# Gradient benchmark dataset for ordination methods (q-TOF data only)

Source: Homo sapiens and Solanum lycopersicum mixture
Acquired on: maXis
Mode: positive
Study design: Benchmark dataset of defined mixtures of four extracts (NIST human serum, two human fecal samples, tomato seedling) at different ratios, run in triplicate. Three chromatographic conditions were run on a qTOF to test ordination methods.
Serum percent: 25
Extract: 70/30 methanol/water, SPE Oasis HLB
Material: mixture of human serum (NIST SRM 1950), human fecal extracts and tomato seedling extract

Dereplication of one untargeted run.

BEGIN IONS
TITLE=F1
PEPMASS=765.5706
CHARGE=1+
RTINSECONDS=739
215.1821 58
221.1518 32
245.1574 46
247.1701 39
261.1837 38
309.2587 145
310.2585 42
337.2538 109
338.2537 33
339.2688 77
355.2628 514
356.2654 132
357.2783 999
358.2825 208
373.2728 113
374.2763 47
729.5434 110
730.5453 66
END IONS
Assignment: Ion formula probably C48H77O7+. Confidence 0.51.
Ranked candidates for C48H76O7 [M+H]+: CC(CCC(=O)OC1CCC2(C)C(CCC3C2CC(O)C2(C)C(C(C)CCC(=O)O)CCC32)C1)C1CCC2C3CCC4CC(O)CCC4(C)C3CC(=O)C12C (0.14); other (0.86)

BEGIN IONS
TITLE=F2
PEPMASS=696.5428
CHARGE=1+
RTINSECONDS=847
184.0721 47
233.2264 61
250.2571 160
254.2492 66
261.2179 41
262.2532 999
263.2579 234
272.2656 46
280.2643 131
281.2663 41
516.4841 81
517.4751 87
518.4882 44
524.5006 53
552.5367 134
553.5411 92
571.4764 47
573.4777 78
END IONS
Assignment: Likely formula C40H73NO8 ([M+H]+, ion C40H74NO8+). Likely class: Sphingolipids. Confidence 0.94.

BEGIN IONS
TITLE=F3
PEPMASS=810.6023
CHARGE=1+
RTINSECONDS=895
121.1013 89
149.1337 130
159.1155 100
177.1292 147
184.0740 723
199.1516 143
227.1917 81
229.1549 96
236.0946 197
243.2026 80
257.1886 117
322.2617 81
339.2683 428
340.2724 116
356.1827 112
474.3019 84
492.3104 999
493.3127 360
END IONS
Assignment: phosphatidylcholine; PC 38:4; C46H84NO8P; [M+H]+.

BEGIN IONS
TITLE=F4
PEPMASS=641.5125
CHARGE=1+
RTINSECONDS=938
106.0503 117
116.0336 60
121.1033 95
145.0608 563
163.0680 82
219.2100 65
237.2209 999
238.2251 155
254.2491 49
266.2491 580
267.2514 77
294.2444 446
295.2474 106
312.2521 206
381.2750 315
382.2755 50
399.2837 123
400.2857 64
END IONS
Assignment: Ion formula C36H69N2O7+; adduct and structure open. Likely class: Carboxylic acids and derivatives. Confidence 1.00.
